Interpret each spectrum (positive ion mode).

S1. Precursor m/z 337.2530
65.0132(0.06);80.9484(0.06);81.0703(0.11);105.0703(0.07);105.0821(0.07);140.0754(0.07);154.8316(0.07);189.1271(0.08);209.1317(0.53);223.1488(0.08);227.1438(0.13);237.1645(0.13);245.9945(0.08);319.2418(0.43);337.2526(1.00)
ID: Best ion formula, uncertain: C24H33O+. Confidence 0.84. It comes off at 262 s.
Annotated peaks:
- 81.0703: C6H9+
- 105.0703: C8H9+
- 189.1271: C13H17O+
- 209.1317: C16H17+
- 223.1488: C17H19+
- 227.1438: C16H19O+
- 237.1645: C18H21+
- 319.2418: C24H31+
- 337.2526: precursor

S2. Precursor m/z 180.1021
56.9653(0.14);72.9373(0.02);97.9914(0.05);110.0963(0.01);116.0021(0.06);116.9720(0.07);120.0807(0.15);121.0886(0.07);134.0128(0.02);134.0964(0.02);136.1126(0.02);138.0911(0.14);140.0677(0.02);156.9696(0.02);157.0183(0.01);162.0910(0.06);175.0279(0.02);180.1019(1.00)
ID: The ion is C10H14NO2+. Confidence 0.99. It comes off at 193 s.
Annotated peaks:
- 110.0963: C7H12N+
- 120.0807: C8H10N+
- 121.0886: C8H11N+•
- 134.0964: C9H12N+
- 136.1126: C9H14N+
- 138.0911: C8H12NO+
- 162.0910: C10H12NO+
- 180.1019: precursor

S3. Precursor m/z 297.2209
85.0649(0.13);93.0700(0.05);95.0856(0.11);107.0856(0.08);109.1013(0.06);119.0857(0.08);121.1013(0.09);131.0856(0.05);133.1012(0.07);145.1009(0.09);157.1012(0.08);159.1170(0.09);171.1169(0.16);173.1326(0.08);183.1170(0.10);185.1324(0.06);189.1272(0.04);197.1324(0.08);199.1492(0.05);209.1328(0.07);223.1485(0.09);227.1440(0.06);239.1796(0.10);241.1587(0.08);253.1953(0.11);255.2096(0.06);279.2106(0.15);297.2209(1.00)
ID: The ion is C21H29O+. Likely class: Steroids and steroid derivatives. Confidence 0.96. It comes off at 286 s.
Annotated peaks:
- 85.0649: C5H9O+
- 93.0700: C7H9+
- 95.0856: C7H11+
- 107.0856: C8H11+
- 109.1013: C8H13+
- 119.0857: C9H11+
- 121.1013: C9H13+
- 131.0856: C10H11+
- 133.1012: C10H13+
- 145.1009: C11H13+
- 157.1012: C12H13+
- 159.1170: C12H15+
- 171.1169: C13H15+
- 173.1326: C13H17+
- 183.1170: C14H15+
- 185.1324: C14H17+
- 189.1272: C13H17O+
- 197.1324: C15H17+
- 199.1492: C15H19+
- 209.1328: C16H17+
- 223.1485: C17H19+
- 227.1440: C16H19O+
- 239.1796: C18H23+
- 241.1587: C17H21O+
- 253.1953: C19H25+
- 279.2106: C21H27+
- 297.2209: precursor

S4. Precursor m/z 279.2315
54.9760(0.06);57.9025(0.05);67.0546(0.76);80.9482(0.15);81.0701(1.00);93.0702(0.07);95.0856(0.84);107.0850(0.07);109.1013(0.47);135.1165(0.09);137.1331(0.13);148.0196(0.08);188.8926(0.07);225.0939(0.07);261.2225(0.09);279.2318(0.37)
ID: The ion is C18H31O2+. Likely class: Fatty Acyls. Confidence 1.00. It comes off at 298 s.
Annotated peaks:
- 67.0546: C5H7+
- 81.0701: C6H9+
- 93.0702: C7H9+
- 95.0856: C7H11+
- 107.0850: C8H11+
- 109.1013: C8H13+
- 135.1165: C10H15+
- 137.1331: C10H17+
- 279.2318: precursor

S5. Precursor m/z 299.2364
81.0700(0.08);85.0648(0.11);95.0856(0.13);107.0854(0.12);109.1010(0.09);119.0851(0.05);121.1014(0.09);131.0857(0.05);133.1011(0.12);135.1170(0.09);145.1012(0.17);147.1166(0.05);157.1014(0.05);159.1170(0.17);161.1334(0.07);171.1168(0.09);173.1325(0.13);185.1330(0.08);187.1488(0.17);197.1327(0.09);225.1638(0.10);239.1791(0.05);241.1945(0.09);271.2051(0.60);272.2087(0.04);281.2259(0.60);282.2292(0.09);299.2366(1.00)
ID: The ion is C21H31O+. Likely class: Steroids and steroid derivatives. Confidence 1.00. It comes off at 275 s.
Annotated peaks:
- 81.0700: C6H9+
- 85.0648: C5H9O+
- 95.0856: C7H11+
- 107.0854: C8H11+
- 109.1010: C8H13+
- 119.0851: C9H11+
- 121.1014: C9H13+
- 131.0857: C10H11+
- 133.1011: C10H13+
- 135.1170: C10H15+
- 145.1012: C11H13+
- 147.1166: C11H15+
- 157.1014: C12H13+
- 159.1170: C12H15+
- 161.1334: C12H17+
- 171.1168: C13H15+
- 173.1325: C13H17+
- 185.1330: C14H17+
- 187.1488: C14H19+
- 197.1327: C15H17+
- 225.1638: C17H21+
- 239.1791: C18H23+
- 241.1945: C18H25+
- 271.2051: C19H27O+
- 281.2259: C21H29+
- 299.2366: precursor

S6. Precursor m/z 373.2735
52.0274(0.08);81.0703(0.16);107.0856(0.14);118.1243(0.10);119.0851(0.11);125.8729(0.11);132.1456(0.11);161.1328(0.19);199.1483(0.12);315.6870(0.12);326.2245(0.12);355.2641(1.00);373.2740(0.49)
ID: The ion is C24H37O3+. Confidence 0.99. It comes off at 258 s.
Annotated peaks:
- 81.0703: C6H9+
- 107.0856: C8H11+
- 119.0851: C9H11+
- 161.1328: C12H17+
- 199.1483: C15H19+
- 326.2245: C22H30O2+•
- 355.2641: C24H35O2+
- 373.2740: precursor

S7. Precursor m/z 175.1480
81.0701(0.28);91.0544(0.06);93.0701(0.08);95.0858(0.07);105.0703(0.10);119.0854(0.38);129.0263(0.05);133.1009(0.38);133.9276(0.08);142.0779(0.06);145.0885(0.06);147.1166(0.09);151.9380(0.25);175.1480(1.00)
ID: The ion is C13H19+. Confidence 1.00. It comes off at 298 s.
Annotated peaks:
- 81.0701: C6H9+
- 91.0544: C7H7+
- 93.0701: C7H9+
- 95.0858: C7H11+
- 105.0703: C8H9+
- 119.0854: C9H11+
- 133.1009: C10H13+
- 147.1166: C11H15+
- 175.1480: precursor

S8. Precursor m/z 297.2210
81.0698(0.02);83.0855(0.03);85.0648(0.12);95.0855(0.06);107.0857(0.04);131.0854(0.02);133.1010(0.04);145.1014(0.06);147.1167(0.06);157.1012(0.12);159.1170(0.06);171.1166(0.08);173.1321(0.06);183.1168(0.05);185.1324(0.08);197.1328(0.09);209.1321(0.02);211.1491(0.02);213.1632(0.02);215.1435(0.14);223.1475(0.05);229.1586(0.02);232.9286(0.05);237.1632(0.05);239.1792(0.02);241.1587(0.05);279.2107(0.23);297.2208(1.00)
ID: The ion is C21H29O+. Confidence 0.96. It comes off at 249 s.
Annotated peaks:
- 81.0698: C6H9+
- 83.0855: C6H11+
- 85.0648: C5H9O+
- 95.0855: C7H11+
- 107.0857: C8H11+
- 131.0854: C10H11+
- 133.1010: C10H13+
- 145.1014: C11H13+
- 147.1167: C11H15+
- 157.1012: C12H13+
- 159.1170: C12H15+
- 171.1166: C13H15+
- 173.1321: C13H17+
- 183.1168: C14H15+
- 185.1324: C14H17+
- 197.1328: C15H17+
- 209.1321: C16H17+
- 211.1491: C16H19+
- 213.1632: C16H21+
- 215.1435: C15H19O+
- 223.1475: C17H19+
- 229.1586: C16H21O+
- 237.1632: C18H21+
- 239.1792: C18H23+
- 241.1587: C17H21O+
- 279.2107: C21H27+
- 297.2208: precursor

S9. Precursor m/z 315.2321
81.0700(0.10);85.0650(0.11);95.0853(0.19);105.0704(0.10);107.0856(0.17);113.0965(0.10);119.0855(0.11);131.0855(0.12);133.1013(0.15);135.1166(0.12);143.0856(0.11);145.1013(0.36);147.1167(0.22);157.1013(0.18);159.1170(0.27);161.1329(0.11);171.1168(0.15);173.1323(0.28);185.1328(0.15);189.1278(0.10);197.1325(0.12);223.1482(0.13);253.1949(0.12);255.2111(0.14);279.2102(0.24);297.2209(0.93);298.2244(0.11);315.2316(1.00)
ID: The ion is C21H31O2+. Likely class: Steroids and steroid derivatives. Confidence 1.00. It comes off at 239 s.
Annotated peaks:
- 81.0700: C6H9+
- 85.0650: C5H9O+
- 95.0853: C7H11+
- 105.0704: C8H9+
- 107.0856: C8H11+
- 113.0965: C7H13O+
- 119.0855: C9H11+
- 131.0855: C10H11+
- 133.1013: C10H13+
- 135.1166: C10H15+
- 143.0856: C11H11+
- 145.1013: C11H13+
- 147.1167: C11H15+
- 157.1013: C12H13+
- 159.1170: C12H15+
- 161.1329: C12H17+
- 171.1168: C13H15+
- 173.1323: C13H17+
- 185.1328: C14H17+
- 189.1278: C13H17O+
- 197.1325: C15H17+
- 253.1949: C19H25+
- 255.2111: C19H27+
- 279.2102: C21H27+
- 297.2209: C21H29O+
- 315.2316: precursor
Possible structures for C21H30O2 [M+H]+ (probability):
- 0.24 CC(=O)C1CCC2=C3CC=C4CC(O)CCC4(C)C3CCC21C
- 0.76 none of these

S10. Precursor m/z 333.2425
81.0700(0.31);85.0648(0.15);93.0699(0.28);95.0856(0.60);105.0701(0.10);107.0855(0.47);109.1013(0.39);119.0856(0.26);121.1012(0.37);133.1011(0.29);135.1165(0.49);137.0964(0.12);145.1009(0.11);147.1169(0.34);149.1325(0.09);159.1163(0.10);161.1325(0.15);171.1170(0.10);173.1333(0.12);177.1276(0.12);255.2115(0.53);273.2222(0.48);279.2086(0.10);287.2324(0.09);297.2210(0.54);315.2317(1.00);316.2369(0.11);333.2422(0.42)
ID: Likely formula C21H32O3 ([M+H]+, ion C21H33O3+). Confidence 0.86. It comes off at 285 s.
Annotated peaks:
- 81.0700: C6H9+
- 85.0648: C5H9O+
- 93.0699: C7H9+
- 95.0856: C7H11+
- 105.0701: C8H9+
- 107.0855: C8H11+
- 109.1013: C8H13+
- 119.0856: C9H11+
- 121.1012: C9H13+
- 133.1011: C10H13+
- 135.1165: C10H15+
- 137.0964: C9H13O+
- 145.1009: C11H13+
- 147.1169: C11H15+
- 149.1325: C11H17+
- 159.1163: C12H15+
- 161.1325: C12H17+
- 171.1170: C13H15+
- 173.1333: C13H17+
- 177.1276: C12H17O+
- 255.2115: C19H27+
- 273.2222: C19H29O+
- 297.2210: C21H29O+
- 315.2317: C21H31O2+
- 333.2422: precursor
Possible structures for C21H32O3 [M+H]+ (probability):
- 0.24 Alfaxalone, CC(=O)C1CCC2C3CCC4CC(O)CCC4(C)C3C(=O)CC12C
- 0.06 CC(=O)C1CCC2C3CCC4CCC(O)CC4(C)C3C(=O)CC12C
- 0.05 CC(=O)C1CCC2C3CCC4CCCC(O)C4(C)C3C(=O)CC12C
- 0.05 CC(=O)C1CCC2C3CCC4CC(O)C(=O)CC4(C)C3CCC12C
- 0.03 CC(=O)C1CCC2(C)C(CCC3C4CCC(=O)OC4(C)CCC32)C1 (in silico)
- 0.57 none of these

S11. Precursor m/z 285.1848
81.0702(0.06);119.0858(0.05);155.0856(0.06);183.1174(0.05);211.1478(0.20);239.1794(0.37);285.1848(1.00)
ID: The ion is C19H25O2+. Confidence 1.00. It comes off at 233 s.
Annotated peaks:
- 81.0702: C6H9+
- 119.0858: C9H11+
- 155.0856: C12H11+
- 183.1174: C14H15+
- 211.1478: C16H19+
- 239.1794: C18H23+
- 285.1848: precursor

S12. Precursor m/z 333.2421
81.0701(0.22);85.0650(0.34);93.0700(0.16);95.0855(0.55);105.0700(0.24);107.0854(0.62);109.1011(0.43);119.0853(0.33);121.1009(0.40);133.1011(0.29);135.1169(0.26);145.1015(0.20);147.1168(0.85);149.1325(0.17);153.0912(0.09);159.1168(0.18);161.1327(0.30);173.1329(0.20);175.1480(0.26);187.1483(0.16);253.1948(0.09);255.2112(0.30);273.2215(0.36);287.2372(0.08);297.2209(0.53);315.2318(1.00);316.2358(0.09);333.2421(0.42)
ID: Likely formula C21H32O3 ([M+H]+, ion C21H33O3+). Confidence 0.87. It comes off at 301 s.
Annotated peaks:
- 81.0701: C6H9+
- 85.0650: C5H9O+
- 93.0700: C7H9+
- 95.0855: C7H11+
- 105.0700: C8H9+
- 107.0854: C8H11+
- 109.1011: C8H13+
- 119.0853: C9H11+
- 121.1009: C9H13+
- 133.1011: C10H13+
- 135.1169: C10H15+
- 145.1015: C11H13+
- 147.1168: C11H15+
- 149.1325: C11H17+
- 153.0912: C9H13O2+
- 159.1168: C12H15+
- 161.1327: C12H17+
- 173.1329: C13H17+
- 175.1480: C13H19+
- 187.1483: C14H19+
- 253.1948: C19H25+
- 255.2112: C19H27+
- 273.2215: C19H29O+
- 287.2372: C20H31O+
- 297.2209: C21H29O+
- 315.2318: C21H31O2+
- 333.2421: precursor
Possible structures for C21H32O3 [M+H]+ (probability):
- 0.24 Alfaxalone, CC(=O)C1CCC2C3CCC4CC(O)CCC4(C)C3C(=O)CC12C
- 0.06 CC(=O)C1CCC2C3CCC4CCC(O)CC4(C)C3C(=O)CC12C
- 0.05 CC(=O)C1CCC2C3CCC4CCCC(O)C4(C)C3C(=O)CC12C
- 0.05 CC(=O)C1CCC2C3CCC4CC(O)C(=O)CC4(C)C3CCC12C
- 0.03 CC(=O)C1CCC2(C)C(CCC3C4CCC(=O)OC4(C)CCC32)C1 (in silico)
- 0.57 none of these

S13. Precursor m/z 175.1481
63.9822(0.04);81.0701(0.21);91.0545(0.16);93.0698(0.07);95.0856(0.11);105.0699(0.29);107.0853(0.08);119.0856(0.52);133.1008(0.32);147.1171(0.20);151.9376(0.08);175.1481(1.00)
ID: The ion is C13H19+. Confidence 1.00. It comes off at 287 s.
Annotated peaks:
- 81.0701: C6H9+
- 91.0545: C7H7+
- 93.0698: C7H9+
- 95.0856: C7H11+
- 105.0699: C8H9+
- 107.0853: C8H11+
- 119.0856: C9H11+
- 133.1008: C10H13+
- 147.1171: C11H15+
- 175.1481: precursor

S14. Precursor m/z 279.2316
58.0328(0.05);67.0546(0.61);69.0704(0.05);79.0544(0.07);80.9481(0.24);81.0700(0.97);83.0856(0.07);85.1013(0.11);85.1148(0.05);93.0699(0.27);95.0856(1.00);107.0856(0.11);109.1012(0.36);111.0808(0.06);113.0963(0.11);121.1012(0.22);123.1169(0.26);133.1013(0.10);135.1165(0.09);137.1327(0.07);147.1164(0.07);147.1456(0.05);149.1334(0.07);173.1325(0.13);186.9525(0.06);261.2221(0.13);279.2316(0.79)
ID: The ion is C18H31O2+. Likely class: Fatty Acyls. Confidence 1.00. It comes off at 275 s.
Annotated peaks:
- 67.0546: C5H7+
- 69.0704: C5H9+
- 79.0544: C6H7+
- 81.0700: C6H9+
- 83.0856: C6H11+
- 85.1013: C6H13+
- 93.0699: C7H9+
- 95.0856: C7H11+
- 107.0856: C8H11+
- 109.1012: C8H13+
- 111.0808: C7H11O+
- 113.0963: C7H13O+
- 121.1012: C9H13+
- 123.1169: C9H15+
- 133.1013: C10H13+
- 135.1165: C10H15+
- 137.1327: C10H17+
- 147.1164: C11H15+
- 149.1334: C11H17+
- 261.2221: C18H29O+
- 279.2316: precursor

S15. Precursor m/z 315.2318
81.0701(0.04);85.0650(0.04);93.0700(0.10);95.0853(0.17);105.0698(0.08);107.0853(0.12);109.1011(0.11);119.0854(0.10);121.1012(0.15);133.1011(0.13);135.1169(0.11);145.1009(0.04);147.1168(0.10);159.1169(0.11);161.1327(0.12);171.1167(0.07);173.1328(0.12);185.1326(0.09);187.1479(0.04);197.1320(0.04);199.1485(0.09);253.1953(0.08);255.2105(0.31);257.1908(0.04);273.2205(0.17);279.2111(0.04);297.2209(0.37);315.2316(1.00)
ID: The ion is C21H31O2+. Confidence 1.00. It comes off at 285 s.
Annotated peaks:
- 81.0701: C6H9+
- 85.0650: C5H9O+
- 93.0700: C7H9+
- 95.0853: C7H11+
- 105.0698: C8H9+
- 107.0853: C8H11+
- 109.1011: C8H13+
- 119.0854: C9H11+
- 121.1012: C9H13+
- 133.1011: C10H13+
- 135.1169: C10H15+
- 145.1009: C11H13+
- 147.1168: C11H15+
- 159.1169: C12H15+
- 161.1327: C12H17+
- 171.1167: C13H15+
- 173.1328: C13H17+
- 185.1326: C14H17+
- 187.1479: C14H19+
- 197.1320: C15H17+
- 199.1485: C15H19+
- 253.1953: C19H25+
- 255.2105: C19H27+
- 257.1908: C18H25O+
- 273.2205: C19H29O+
- 279.2111: C21H27+
- 297.2209: C21H29O+
- 315.2316: precursor

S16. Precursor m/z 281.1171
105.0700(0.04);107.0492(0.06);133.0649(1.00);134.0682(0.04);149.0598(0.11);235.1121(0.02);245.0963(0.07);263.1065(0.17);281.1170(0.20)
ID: The ion is C18H17O3+. Likely class: Furanoid lignans. Confidence 0.98. It comes off at 253 s.
Annotated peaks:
- 107.0492: C7H7O+
- 133.0649: C9H9O+
- 149.0598: C9H9O2+
- 245.0963: C18H13O+
- 263.1065: C18H15O2+
- 281.1170: precursor
Possible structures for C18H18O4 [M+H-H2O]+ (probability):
- 0.30 Enterolactone, O=C1OCC(Cc2cccc(O)c2)C1Cc1cccc(O)c1
- 0.70 none of these

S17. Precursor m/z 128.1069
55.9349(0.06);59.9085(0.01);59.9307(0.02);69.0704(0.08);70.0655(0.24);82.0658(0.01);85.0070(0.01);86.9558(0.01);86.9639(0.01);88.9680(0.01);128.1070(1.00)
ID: The ion is C7H14NO+. Confidence 0.99. It comes off at 288 s.
Annotated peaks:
- 69.0704: C5H9+
- 70.0655: C4H8N+
- 82.0658: C5H8N+
- 128.1070: precursor

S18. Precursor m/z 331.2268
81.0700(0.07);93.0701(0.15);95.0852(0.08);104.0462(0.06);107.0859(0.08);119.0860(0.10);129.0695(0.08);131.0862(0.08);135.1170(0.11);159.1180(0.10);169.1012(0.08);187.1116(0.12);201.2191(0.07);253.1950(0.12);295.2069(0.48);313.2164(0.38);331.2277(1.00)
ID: The ion is C21H31O3+. Likely class: Steroids and steroid derivatives. Confidence 1.00. It comes off at 200 s.
Annotated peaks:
- 81.0700: C6H9+
- 93.0701: C7H9+
- 95.0852: C7H11+
- 107.0859: C8H11+
- 119.0860: C9H11+
- 129.0695: C10H9+
- 131.0862: C10H11+
- 135.1170: C10H15+
- 169.1012: C13H13+
- 187.1116: C13H15O+
- 253.1950: C19H25+
- 295.2069: C21H27O+
- 313.2164: C21H29O2+
- 331.2277: precursor

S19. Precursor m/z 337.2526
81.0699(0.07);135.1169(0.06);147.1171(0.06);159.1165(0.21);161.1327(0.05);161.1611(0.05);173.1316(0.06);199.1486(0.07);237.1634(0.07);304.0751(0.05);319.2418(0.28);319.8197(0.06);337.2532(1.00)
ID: The ion is C24H33O+. Possibly formed in the source. Confidence 0.97. It comes off at 284 s.
Annotated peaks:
- 81.0699: C6H9+
- 135.1169: C10H15+
- 147.1171: C11H15+
- 159.1165: C12H15+
- 161.1327: C12H17+
- 173.1316: C13H17+
- 199.1486: C15H19+
- 237.1634: C18H21+
- 319.2418: C24H31+
- 337.2532: precursor

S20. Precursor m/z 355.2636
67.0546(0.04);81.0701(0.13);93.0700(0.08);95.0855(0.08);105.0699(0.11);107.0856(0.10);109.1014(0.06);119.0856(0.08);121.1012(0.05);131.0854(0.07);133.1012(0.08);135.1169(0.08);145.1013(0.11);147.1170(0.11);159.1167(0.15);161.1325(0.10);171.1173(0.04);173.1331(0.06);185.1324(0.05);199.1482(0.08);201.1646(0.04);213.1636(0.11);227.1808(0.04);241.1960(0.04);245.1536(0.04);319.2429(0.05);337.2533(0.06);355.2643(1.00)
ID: The ion is C24H35O2+. Likely class: Steroids and steroid derivatives. Confidence 1.00. It comes off at 263 s.
Annotated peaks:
- 67.0546: C5H7+
- 81.0701: C6H9+
- 93.0700: C7H9+
- 95.0855: C7H11+
- 105.0699: C8H9+
- 107.0856: C8H11+
- 109.1014: C8H13+
- 119.0856: C9H11+
- 121.1012: C9H13+
- 131.0854: C10H11+
- 133.1012: C10H13+
- 135.1169: C10H15+
- 145.1013: C11H13+
- 147.1170: C11H15+
- 159.1167: C12H15+
- 161.1325: C12H17+
- 171.1173: C13H15+
- 173.1331: C13H17+
- 185.1324: C14H17+
- 199.1482: C15H19+
- 201.1646: C15H21+
- 213.1636: C16H21+
- 241.1960: C18H25+
- 245.1536: C16H21O2+
- 319.2429: C24H31+
- 337.2533: C24H33O+
- 355.2643: precursor

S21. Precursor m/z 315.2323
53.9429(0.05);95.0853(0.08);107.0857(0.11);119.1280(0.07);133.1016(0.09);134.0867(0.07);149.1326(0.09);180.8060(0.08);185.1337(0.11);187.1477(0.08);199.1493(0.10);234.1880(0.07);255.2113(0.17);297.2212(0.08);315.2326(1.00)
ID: The ion is C21H31O2+. Confidence 0.92. It comes off at 223 s.
Annotated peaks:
- 95.0853: C7H11+
- 107.0857: C8H11+
- 133.1016: C10H13+
- 149.1326: C11H17+
- 187.1477: C14H19+
- 255.2113: C19H27+
- 297.2212: C21H29O+
- 315.2326: precursor
Possible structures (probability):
- 0.10 COC(=O)C1(C)CCCC2(C)C3CCC4C(C)=CC(=CCC12)C43 as [M+H]+
- 0.09 C=C1CC23CCC4C(C)(C(=O)OC)CCCC4(C)C2=CCC1C3 as [M+H]+
- 0.07 COC(=O)C1(C)CCCC2(C)C3=C=CC4CC3(CCC12)CC4C as [M+H]+
- 0.04 COC(=O)C1(C)CCCC2(C)C1CCC13OC1C(C(C)C)=CCC23 as [M+H-H2O]+
- 0.70 none of these

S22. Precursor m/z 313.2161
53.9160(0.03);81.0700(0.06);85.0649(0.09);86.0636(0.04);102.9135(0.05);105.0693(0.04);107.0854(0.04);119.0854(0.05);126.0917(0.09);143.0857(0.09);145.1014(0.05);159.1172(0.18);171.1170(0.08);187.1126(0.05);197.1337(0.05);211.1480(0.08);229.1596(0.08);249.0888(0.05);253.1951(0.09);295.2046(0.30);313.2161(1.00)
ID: The ion is C21H29O2+. Confidence 0.99. It comes off at 200 s.
Annotated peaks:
- 81.0700: C6H9+
- 85.0649: C5H9O+
- 105.0693: C8H9+
- 107.0854: C8H11+
- 119.0854: C9H11+
- 143.0857: C11H11+
- 145.1014: C11H13+
- 159.1172: C12H15+
- 171.1170: C13H15+
- 187.1126: C13H15O+
- 211.1480: C16H19+
- 229.1596: C16H21O+
- 253.1951: C19H25+
- 295.2046: C21H27O+
- 313.2161: precursor
Possible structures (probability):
- 0.05 7-Ketopregnenolone, CC(=O)C1CCC2C3C(=O)C=C4CC(O)CCC4(C)C3CCC12C as [M+H-H2O]+
- 0.04 11alpha,12alpha-Epoxy-5beta-pregnane-3,20-dione, CC(=O)C1CCC2C3CCC4CC(=O)CCC4(C)C3C3OC3C12C as [M+H-H2O]+
- 0.04 Dydrogesterone, CC(=O)C1CCC2C3=CC=C4CC(=O)CCC4(C)C3CCC12C as [M+H]+ (in silico)
- 0.03 CC(=O)C1CCC2C3CC(=O)C4CC(=O)CCC4(C)C3CCC12C as [M+H-H2O]+
- 0.84 none of these

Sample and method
Organism or sample type: Rattus norvegicus
Acquired on: Q Exactive
Run details: extract: 50% MeOH; setting: site NY; material: cecum; method: C18 reverse phase, positive mode, Q Exactive
Dataset: CMI - SEED - Cecum Metabolomics
